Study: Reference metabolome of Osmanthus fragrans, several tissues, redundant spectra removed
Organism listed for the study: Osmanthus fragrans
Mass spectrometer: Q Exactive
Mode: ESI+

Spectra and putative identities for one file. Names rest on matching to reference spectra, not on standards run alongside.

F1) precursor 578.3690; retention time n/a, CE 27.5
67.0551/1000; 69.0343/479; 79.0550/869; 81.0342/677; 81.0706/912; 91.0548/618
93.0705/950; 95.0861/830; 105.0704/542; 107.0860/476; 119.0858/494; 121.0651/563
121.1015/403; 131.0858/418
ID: Ion C32H52NO8+, likely [M+NH4]+ of C32H48O8; structure open. (p = 0.91).
Peaks:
- 131.0858 C10H11+
- 121.1015 C9H13+
- 121.0651 C8H9O+
- 119.0858 C9H11+
- 107.0860 C8H11+
- 105.0704 C8H9+
- 95.0861 C7H11+
- 93.0705 C7H9+
- 91.0548 C7H7+
- 81.0706 C6H9+
- 81.0342 C5H5O+
- 79.0550 C6H7+
- 69.0343 C4H5O+
- 67.0551 C5H7+

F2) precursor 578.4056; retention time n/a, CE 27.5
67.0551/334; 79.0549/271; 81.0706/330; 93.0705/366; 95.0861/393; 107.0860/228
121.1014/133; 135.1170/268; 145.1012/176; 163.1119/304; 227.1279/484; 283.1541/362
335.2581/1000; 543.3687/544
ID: Ion C33H56NO7+, likely [M+NH4]+ of C33H52O7; structure open. (p = 0.98).
Peaks:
- 543.3687 C33H51O6+ (H2O + NH3 lost)
- 335.2581 C21H35O3+
- 283.1541 C15H23O5+
- 227.1279 C12H19O4+
- 163.1119 C11H15O+
- 145.1012 C11H13+
- 135.1170 C10H15+
- 121.1014 C9H13+
- 107.0860 C8H11+
- 95.0861 C7H11+
- 93.0705 C7H9+
- 81.0706 C6H9+
- 79.0549 C6H7+
- 67.0551 C5H7+

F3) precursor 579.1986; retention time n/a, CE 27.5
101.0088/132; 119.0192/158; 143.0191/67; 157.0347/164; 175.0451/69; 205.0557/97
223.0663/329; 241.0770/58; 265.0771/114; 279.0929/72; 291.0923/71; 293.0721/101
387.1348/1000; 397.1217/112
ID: Unassigned.

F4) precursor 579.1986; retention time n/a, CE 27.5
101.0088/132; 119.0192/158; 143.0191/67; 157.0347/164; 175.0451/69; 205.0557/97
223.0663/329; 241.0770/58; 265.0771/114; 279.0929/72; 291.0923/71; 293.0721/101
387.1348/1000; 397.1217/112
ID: No confident match or formula.

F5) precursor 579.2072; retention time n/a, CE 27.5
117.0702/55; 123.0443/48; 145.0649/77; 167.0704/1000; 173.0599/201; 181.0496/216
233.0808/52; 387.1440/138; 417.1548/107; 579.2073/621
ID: Composition C28H35O13+; not identified further. Likely class: Lignan glycosides. (p = 1.00).
Peaks:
- 579.2073 precursor
- 417.1548 C22H25O8+ (C6H10O5 lost)
- 387.1440 C21H23O7+ (C7H12O6 lost)
- 233.0808 C13H13O4+
- 181.0496 C9H9O4+
- 173.0599 C11H9O2+
- 167.0704 C9H11O3+
- 145.0649 C10H9O+
- 123.0443 C7H7O2+
- 117.0702 C9H9+

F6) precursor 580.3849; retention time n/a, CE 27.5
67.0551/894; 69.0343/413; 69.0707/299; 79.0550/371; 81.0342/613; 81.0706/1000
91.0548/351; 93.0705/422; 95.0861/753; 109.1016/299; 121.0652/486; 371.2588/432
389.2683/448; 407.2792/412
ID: Ion C32H54NO8+, likely [M+NH4]+ of C32H50O8; structure open. (p = 0.98).
Peaks:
- 407.2792 C24H39O5+ (C8H15NO3 lost)
- 389.2683 C24H37O4+ (C8H17NO4 lost)
- 371.2588 C24H35O3+
- 121.0652 C8H9O+
- 109.1016 C8H13+
- 95.0861 C7H11+
- 93.0705 C7H9+
- 91.0548 C7H7+
- 81.0706 C6H9+
- 81.0342 C5H5O+
- 79.0550 C6H7+
- 69.0707 C5H9+
- 69.0343 C4H5O+
- 67.0551 C5H7+

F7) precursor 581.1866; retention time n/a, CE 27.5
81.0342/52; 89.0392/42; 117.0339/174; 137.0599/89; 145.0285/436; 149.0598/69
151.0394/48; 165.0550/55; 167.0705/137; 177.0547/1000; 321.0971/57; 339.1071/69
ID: Composition C27H33O14+; not identified further. (p = 1.00).
Peaks:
- 321.0971 C16H17O7+
- 177.0547 C10H9O3+
- 167.0705 C9H11O3+
- 165.0550 C9H9O3+
- 151.0394 C8H7O3+
- 149.0598 C9H9O2+
- 145.0285 C9H5O2+
- 137.0599 C8H9O2+
- 117.0339 C8H5O+
- 89.0392 C7H5+
- 81.0342 C5H5O+

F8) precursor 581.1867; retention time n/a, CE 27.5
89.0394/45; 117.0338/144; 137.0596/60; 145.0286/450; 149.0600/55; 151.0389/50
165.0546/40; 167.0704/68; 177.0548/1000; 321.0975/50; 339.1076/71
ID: Composition C27H33O14+; not identified further. (p = 1.00).
Peaks:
- 339.1076 C16H19O8+
- 321.0975 C16H17O7+
- 177.0548 C10H9O3+
- 167.0704 C9H11O3+
- 165.0546 C9H9O3+
- 151.0389 C8H7O3+
- 149.0600 C9H9O2+
- 145.0286 C9H5O2+
- 137.0596 C8H9O2+
- 117.0338 C8H5O+
- 89.0394 C7H5+

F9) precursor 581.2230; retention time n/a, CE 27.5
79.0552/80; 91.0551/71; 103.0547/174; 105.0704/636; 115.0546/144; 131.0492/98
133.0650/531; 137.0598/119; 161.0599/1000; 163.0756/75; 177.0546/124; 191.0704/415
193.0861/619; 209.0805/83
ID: Composition C28H37O13+; not identified further. (p = 1.00).
Peaks:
- 209.0805 C11H13O4+
- 193.0861 C11H13O3+
- 191.0704 C11H11O3+
- 177.0546 C10H9O3+
- 163.0756 C10H11O2+
- 161.0599 C10H9O2+
- 137.0598 C8H9O2+
- 133.0650 C9H9O+
- 131.0492 C9H7O+
- 115.0546 C9H7+
- 105.0704 C8H9+
- 103.0547 C8H7+
- 91.0551 C7H7+
- 79.0552 C6H7+

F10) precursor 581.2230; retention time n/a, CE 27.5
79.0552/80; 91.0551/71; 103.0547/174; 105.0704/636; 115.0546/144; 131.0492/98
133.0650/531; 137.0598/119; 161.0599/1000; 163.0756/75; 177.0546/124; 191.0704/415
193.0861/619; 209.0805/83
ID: Composition C28H37O13+; not identified further. (p = 1.00).
Peaks:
- 209.0805 C11H13O4+
- 193.0861 C11H13O3+
- 191.0704 C11H11O3+
- 177.0546 C10H9O3+
- 163.0756 C10H11O2+
- 161.0599 C10H9O2+
- 137.0598 C8H9O2+
- 133.0650 C9H9O+
- 131.0492 C9H7O+
- 115.0546 C9H7+
- 105.0704 C8H9+
- 103.0547 C8H7+
- 91.0551 C7H7+
- 79.0552 C6H7+

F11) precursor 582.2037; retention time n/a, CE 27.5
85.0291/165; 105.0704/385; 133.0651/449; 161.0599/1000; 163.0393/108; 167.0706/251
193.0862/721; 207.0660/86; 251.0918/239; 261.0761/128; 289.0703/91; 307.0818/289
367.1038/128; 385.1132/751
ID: Composition C23H36NO16+; not identified further. (p = 0.99).
Peaks:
- 385.1132 C17H21O10+ (C6H15NO6 lost)
- 307.0818 C15H15O7+
- 261.0761 C14H13O5+
- 251.0918 C13H15O5+
- 207.0660 C11H11O4+
- 193.0862 C11H13O3+
- 167.0706 C9H11O3+
- 163.0393 C9H7O3+
- 161.0599 C10H9O2+
- 133.0651 C9H9O+
- 105.0704 C8H9+
- 85.0291 C4H5O2+

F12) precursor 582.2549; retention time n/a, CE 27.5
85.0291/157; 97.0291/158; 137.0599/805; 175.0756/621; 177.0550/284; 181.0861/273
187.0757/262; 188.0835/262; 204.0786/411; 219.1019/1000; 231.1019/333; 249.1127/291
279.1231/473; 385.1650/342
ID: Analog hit: Phillyrin | COc1ccc(C2OCC3C(c4ccc(OC5OC(CO)C(O)C(O)C5O)c(OC)c4)OCC23)cc1OC | [M+NH4]+ | delta +30.0106 | +CH2O. Ion C28H40NO12+, neutral C28H36O12. Treat the relationship as a lead only.
Peaks:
- 385.1650 C22H25O6+ (C6H15NO6 lost)
- 279.1231 C15H19O5+
- 249.1127 C14H17O4+
- 231.1019 C14H15O3+
- 219.1019 C13H15O3+
- 204.0786 C12H12O3+•
- 188.0835 C12H12O2+•
- 187.0757 C12H11O2+
- 181.0861 C10H13O3+
- 175.0756 C11H11O2+
- 137.0599 C8H9O2+
- 85.0291 C4H5O2+

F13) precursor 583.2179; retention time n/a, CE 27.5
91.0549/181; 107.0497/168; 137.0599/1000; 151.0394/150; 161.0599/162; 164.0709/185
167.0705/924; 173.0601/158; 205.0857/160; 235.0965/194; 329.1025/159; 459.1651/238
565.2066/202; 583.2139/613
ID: Not annotated.

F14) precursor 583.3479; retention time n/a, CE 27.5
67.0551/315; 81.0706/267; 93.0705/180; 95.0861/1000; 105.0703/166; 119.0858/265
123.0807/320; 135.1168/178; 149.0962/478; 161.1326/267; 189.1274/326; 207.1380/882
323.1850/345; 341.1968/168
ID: Composition C31H51O10+; not identified further. (p = 0.95).
Peaks:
- 341.1968 C18H29O6+
- 323.1850 C18H27O5+
- 207.1380 C13H19O2+
- 189.1274 C13H17O+
- 161.1326 C12H17+
- 149.0962 C10H13O+
- 135.1168 C10H15+
- 123.0807 C8H11O+
- 119.0858 C9H11+
- 105.0703 C8H9+
- 95.0861 C7H11+
- 93.0705 C7H9+
- 81.0706 C6H9+
- 67.0551 C5H7+

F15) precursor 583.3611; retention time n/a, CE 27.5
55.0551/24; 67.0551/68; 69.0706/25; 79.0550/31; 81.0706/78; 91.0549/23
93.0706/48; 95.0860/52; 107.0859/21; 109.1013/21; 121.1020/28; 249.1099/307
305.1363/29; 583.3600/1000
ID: Ion C33H52NaO7+, likely [M+Na]+ of C33H52O7; structure open. (p = 0.90).
Peaks:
- 583.3600 precursor
- 305.1363 C15H22NaO5+
- 249.1099 C12H18NaO4+
- 121.1020 C9H13+
- 109.1013 C8H13+
- 107.0859 C8H11+
- 95.0860 C7H11+
- 93.0706 C7H9+
- 91.0549 C7H7+
- 81.0706 C6H9+
- 79.0550 C6H7+
- 69.0706 C5H9+
- 67.0551 C5H7+
- 55.0551 C4H7+

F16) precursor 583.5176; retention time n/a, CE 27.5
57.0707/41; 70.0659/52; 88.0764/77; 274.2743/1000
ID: Unassigned.

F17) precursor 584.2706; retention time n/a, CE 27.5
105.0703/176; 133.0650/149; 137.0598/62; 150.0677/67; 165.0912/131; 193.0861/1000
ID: Ion C28H42NO12+, likely [M+NH4]+ of C28H38O12; structure open. (p = 0.99).
Peaks:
- 193.0861 C11H13O3+
- 165.0912 C10H13O2+
- 137.0598 C8H9O2+
- 133.0650 C9H9O+
- 105.0703 C8H9+

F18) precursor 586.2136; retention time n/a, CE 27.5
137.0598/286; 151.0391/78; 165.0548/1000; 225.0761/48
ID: Ion C26H36NO14+, likely [M+NH4]+ of C26H32O14; structure open. Likely class: Prenol lipids. (p = 0.99).
Peaks:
- 225.0761 C11H13O5+
- 165.0548 C9H9O3+
- 151.0391 C8H7O3+
- 137.0598 C8H9O2+
Candidates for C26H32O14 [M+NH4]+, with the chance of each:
- CC=C1C(OC2OC(CO)C(O)C(O)C2O)OC=C(C(=O)OC)C1CC(=O)OCC(O)c1ccc2c(c1)OCO2 (in silico) (6%)
- CC=C1C(OC2OC(CO)C(O)C(O)C2O)OC=C(C(=O)OC)C1CC(=O)OCC(=O)c1ccc(O)c(OC)c1 (in silico) (4%)
- other (90%)

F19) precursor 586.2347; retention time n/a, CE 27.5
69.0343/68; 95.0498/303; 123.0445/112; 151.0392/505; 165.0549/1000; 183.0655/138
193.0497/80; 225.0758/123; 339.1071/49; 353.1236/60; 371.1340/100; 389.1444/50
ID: Ion C23H40NO16+, likely [M+NH4]+ of C23H36O16; structure open. Likely class: Prenol lipids. (p = 0.98).
Peaks:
- 389.1444 C17H25O10+ (C6H15NO6 lost)
- 225.0758 C11H13O5+
- 193.0497 C10H9O4+
- 183.0655 C9H11O4+
- 165.0549 C9H9O3+
- 151.0392 C8H7O3+
- 123.0445 C7H7O2+
- 95.0498 C6H7O+
- 69.0343 C4H5O+
Candidates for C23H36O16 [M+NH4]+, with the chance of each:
- CC=C1C(OC2OC(CO)C(O)C(O)C2O)OC=C(C(=O)OC)C1CC(=O)OCC(O)C(O)C(O)C(O)CO (in silico) (11%)
- other (89%)

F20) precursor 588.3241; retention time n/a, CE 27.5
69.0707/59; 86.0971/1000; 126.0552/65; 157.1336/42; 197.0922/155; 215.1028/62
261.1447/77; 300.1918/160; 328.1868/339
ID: Ion C26H46N5O10+, likely [M+H]+ of C26H45N5O10; structure open. Likely class: Carboxylic acids and derivatives. (p = 0.99).
Peaks:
- 328.1868 C15H26N3O5+
- 300.1918 C14H26N3O4+
- 261.1447 C11H21N2O5+
- 215.1028 C9H15N2O4+
- 197.0922 C9H13N2O3+
- 157.1336 C8H17N2O+
- 126.0552 C6H8NO2+
- 86.0971 C5H12N+
- 69.0707 C5H9+
Candidates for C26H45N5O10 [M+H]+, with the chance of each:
- CCC(C)C(NC(=O)C(C)NC(=O)C(NC(C)=O)C(C)O)C(=O)NC(C(=O)NC(CCC(=O)O)C(=O)O)C(C)CC (in silico) (15%)
- other (85%)

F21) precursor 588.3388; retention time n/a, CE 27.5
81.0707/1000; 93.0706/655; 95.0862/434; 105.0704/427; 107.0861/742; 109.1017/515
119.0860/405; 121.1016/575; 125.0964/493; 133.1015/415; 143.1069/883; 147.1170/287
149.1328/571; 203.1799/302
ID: Ion C29H50NO11+, likely [M+NH4]+ of C29H46O11; structure open. Likely class: Prenol lipids. (p = 0.95).
Peaks:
- 203.1799 C15H23+
- 149.1328 C11H17+
- 147.1170 C11H15+
- 143.1069 C8H15O2+
- 133.1015 C10H13+
- 125.0964 C8H13O+
- 121.1016 C9H13+
- 119.0860 C9H11+
- 109.1017 C8H13+
- 107.0861 C8H11+
- 105.0704 C8H9+
- 95.0862 C7H11+
- 93.0706 C7H9+
- 81.0707 C6H9+
Candidates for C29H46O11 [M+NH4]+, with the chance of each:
- C=C1C(OC2OC(CO)C(O)C(O)C2O)CC2C(C)(C)C(O)CCC2(C)C1CCC(C)=CCOC(=O)CC(=O)O (17%)
- other (83%)

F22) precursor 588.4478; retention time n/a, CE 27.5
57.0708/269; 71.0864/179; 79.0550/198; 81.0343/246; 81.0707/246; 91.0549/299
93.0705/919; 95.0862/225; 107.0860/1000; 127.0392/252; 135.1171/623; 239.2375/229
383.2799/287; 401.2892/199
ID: Ion C32H62NO8+, likely [M+NH4]+ of C32H58O8; structure open. (p = 0.99).
Peaks:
- 383.2799 C22H39O5+
- 239.2375 C16H31O+
- 135.1171 C10H15+
- 127.0392 C6H7O3+
- 107.0860 C8H11+
- 95.0862 C7H11+
- 93.0705 C7H9+
- 91.0549 C7H7+
- 81.0707 C6H9+
- 81.0343 C5H5O+
- 79.0550 C6H7+
- 71.0864 C5H11+
- 57.0708 C4H9+

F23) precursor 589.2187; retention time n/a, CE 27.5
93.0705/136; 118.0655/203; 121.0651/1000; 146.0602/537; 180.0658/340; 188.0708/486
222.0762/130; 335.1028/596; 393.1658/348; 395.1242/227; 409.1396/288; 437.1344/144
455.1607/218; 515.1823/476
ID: Ion C32H33N2O9+, likely [M+H]+ of C32H32N2O9; structure open. (p = 0.97).
Peaks:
- 515.1823 C29H27N2O7+ (C3H6O2 lost)
- 455.1607 C27H23N2O5+ (C5H10O4 lost)
- 437.1344 C23H21N2O7+ (C9H12O2 lost)
- 409.1396 C22H21N2O6+ (C10H12O3 lost)
- 395.1242 C21H19N2O6+ (C11H14O3 lost)
- 335.1028 C19H15N2O4+
- 222.0762 C11H12NO4+
- 188.0708 C11H10NO2+
- 180.0658 C9H10NO3+
- 146.0602 C9H8NO+
- 121.0651 C8H9O+
- 118.0655 C8H8N+
- 93.0705 C7H9+

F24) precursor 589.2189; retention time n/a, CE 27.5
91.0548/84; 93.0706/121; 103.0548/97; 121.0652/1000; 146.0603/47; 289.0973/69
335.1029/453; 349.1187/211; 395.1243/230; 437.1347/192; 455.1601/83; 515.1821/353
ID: Ion C32H33N2O9+, likely [M+H]+ of C32H32N2O9; structure open. (p = 0.98).
Peaks:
- 515.1821 C29H27N2O7+ (C3H6O2 lost)
- 455.1601 C27H23N2O5+ (C5H10O4 lost)
- 437.1347 C23H21N2O7+ (C9H12O2 lost)
- 395.1243 C21H19N2O6+ (C11H14O3 lost)
- 349.1187 C20H17N2O4+
- 335.1029 C19H15N2O4+
- 289.0973 C18H13N2O2+
- 146.0603 C9H8NO+
- 121.0652 C8H9O+
- 103.0548 C8H7+
- 93.0706 C7H9+
- 91.0548 C7H7+

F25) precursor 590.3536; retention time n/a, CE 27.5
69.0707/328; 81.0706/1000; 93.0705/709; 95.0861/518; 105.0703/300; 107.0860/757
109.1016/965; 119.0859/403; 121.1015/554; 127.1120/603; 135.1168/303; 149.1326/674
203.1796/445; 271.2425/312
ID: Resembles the [M+NH4]+ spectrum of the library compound (C=C1C(OC2OC(CO)C(O)C(O)C2O)CC2C(C)(C)C(O)CCC2(C)C1CCC(C)=CCOC(=O)CC(=O)O, m/z 588.3378); the precursor differs by +H2. Formula C29H48O11, [M+NH4]+. The link is tentative.
Peaks:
- 271.2425 C20H31+
- 203.1796 C15H23+
- 149.1326 C11H17+
- 135.1168 C10H15+
- 121.1015 C9H13+
- 119.0859 C9H11+
- 109.1016 C8H13+
- 107.0860 C8H11+
- 105.0703 C8H9+
- 95.0861 C7H11+
- 93.0705 C7H9+
- 81.0706 C6H9+
- 69.0707 C5H9+

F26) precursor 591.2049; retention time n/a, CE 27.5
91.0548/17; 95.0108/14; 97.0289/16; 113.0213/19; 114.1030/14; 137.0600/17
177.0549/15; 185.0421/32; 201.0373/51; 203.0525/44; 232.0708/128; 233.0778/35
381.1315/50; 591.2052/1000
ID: Ion C27H36NaO13+, likely [M+Na]+ of C27H36O13; structure open. (p = 0.90).
Peaks:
- 591.2052 precursor
- 381.1315 C20H22NaO6+
- 232.0708 C11H13NaO4+•
- 203.0525 C6H12NaO6+
- 201.0373 C6H10NaO6+
- 185.0421 C6H10NaO5+
- 177.0549 C10H9O3+
- 137.0600 C8H9O2+
- 113.0213 C3H6NaO3+
- 97.0289 C5H5O2+
- 95.0108 C3H4NaO2+
- 91.0548 C7H7+
Candidates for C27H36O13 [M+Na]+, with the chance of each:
- Guaiacylglycerol beta-sinapyl ether 7-O-glucoside, COc1cc(C(OC2OC(CO)C(O)C(O)C2O)C(CO)Oc2c(OC)cc(C=CCO)cc2OC)ccc1O (46%)
- COc1cc(C=CCO)ccc1OC(CO)C(OC1OC(CO)C(O)C(O)C1O)c1cc(OC)c(O)c(OC)c1 (13%)
- Citrusin B, COc1cc(C(O)C(CO)Oc2c(OC)cc(C=CCO)cc2OC)ccc1OC1OC(CO)C(O)C(O)C1O (6%)
- other (35%)

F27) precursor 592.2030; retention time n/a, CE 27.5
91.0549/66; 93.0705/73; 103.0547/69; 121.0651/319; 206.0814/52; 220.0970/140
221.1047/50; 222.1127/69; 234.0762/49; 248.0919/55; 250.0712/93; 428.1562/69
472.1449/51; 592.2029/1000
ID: Ion formula probably C28H34NO13+. (p = 0.78).
Peaks:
- 592.2029 precursor
- 472.1449 C20H26NO12+ (C8H8O lost)
- 428.1562 C19H26NO10+ (C9H8O3 lost)
- 250.0712 C12H12NO5+
- 248.0919 C13H14NO4+
- 234.0762 C12H12NO4+
- 222.1127 C12H16NO3+
- 221.1047 C12H15NO3+•
- 220.0970 C12H14NO3+
- 206.0814 C11H12NO3+
- 121.0651 C8H9O+
- 103.0547 C8H7+
- 93.0705 C7H9+
- 91.0549 C7H7+

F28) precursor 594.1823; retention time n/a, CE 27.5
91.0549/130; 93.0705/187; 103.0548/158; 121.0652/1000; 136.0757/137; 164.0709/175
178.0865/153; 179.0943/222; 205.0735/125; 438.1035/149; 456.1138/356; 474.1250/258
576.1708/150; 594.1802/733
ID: Ion formula probably C27H32NO14+. (p = 0.89).
Peaks:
- 594.1802 precursor
- 576.1708 C27H30NO13+ (H2O lost)
- 474.1250 C19H24NO13+ (C8H8O lost)
- 456.1138 C19H22NO12+ (C8H10O2 lost)
- 438.1035 C19H20NO11+ (C8H12O3 lost)
- 205.0735 C11H11NO3+•
- 179.0943 C10H13NO2+•
- 178.0865 C10H12NO2+
- 164.0709 C9H10NO2+
- 136.0757 C8H10NO+
- 121.0652 C8H9O+
- 103.0548 C8H7+
- 93.0705 C7H9+
- 91.0549 C7H7+

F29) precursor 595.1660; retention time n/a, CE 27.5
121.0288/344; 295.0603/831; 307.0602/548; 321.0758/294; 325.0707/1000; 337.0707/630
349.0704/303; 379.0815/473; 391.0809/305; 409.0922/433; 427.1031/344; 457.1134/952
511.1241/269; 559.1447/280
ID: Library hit: Vicenin 2; C27H30O15; [M+H]+; O=c1cc(-c2ccc(O)cc2)oc2c(C3OC(CO)C(O)C(O)C3O)c(O)c(C3OC(CO)C(O)C(O)C3O)c(O)c12. The isomer 5,7-dihydroxy-3-(4-hydroxyphenyl)-6,8-bis[3,4,5-trihydroxy-6-(hydroxymethyl)oxan-2-yl]chromen-4-one (O=c1c(-c2ccc(O)cc2)coc2c(C3OC(CO)C(O)C(O)C3O)c(O)c(C3OC(CO)C(O)C(O)C3O)c(O)c12) fits about as well. Class: Phenylpropanoids and polyketides / Flavonoids.
Peaks:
- 559.1447 C27H27O13+ (2 H2O lost)
- 511.1241 C26H23O11+ (CH8O4 lost)
- 457.1134 C23H21O10+ (C4H10O5 lost)
- 427.1031 C22H19O9+ (C5H12O6 lost)
- 337.0707 C19H13O6+
- 325.0707 C18H13O6+
- 321.0758 C19H13O5+
- 307.0602 C18H11O5+
- 295.0603 C17H11O5+
- 121.0288 C7H5O2+

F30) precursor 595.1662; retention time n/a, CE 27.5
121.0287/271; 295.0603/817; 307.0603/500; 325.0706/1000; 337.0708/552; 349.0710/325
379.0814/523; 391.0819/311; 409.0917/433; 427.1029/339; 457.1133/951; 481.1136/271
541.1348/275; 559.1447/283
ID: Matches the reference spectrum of Vicenin 2. Formula C27H30O15, ion [M+H]+, structure O=c1cc(-c2ccc(O)cc2)oc2c(C3OC(CO)C(O)C(O)C3O)c(O)c(C3OC(CO)C(O)C(O)C3O)c(O)c12. Could also be 5,7-dihydroxy-3-(4-hydroxyphenyl)-6,8-bis[3,4,5-trihydroxy-6-(hydroxymethyl)oxan-2-yl]chromen-4-one (O=c1c(-c2ccc(O)cc2)coc2c(C3OC(CO)C(O)C(O)C3O)c(O)c(C3OC(CO)C(O)C(O)C3O)c(O)c12). Compound class: Phenylpropanoids and polyketides > Flavonoids.
Peaks:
- 559.1447 C27H27O13+ (2 H2O lost)
- 541.1348 C27H25O12+ (3 H2O lost)
- 481.1136 C25H21O10+ (C2H10O5 lost)
- 457.1133 C23H21O10+ (C4H10O5 lost)
- 427.1029 C22H19O9+ (C5H12O6 lost)
- 337.0708 C19H13O6+
- 325.0706 C18H13O6+
- 307.0603 C18H11O5+
- 295.0603 C17H11O5+
- 121.0287 C7H5O2+
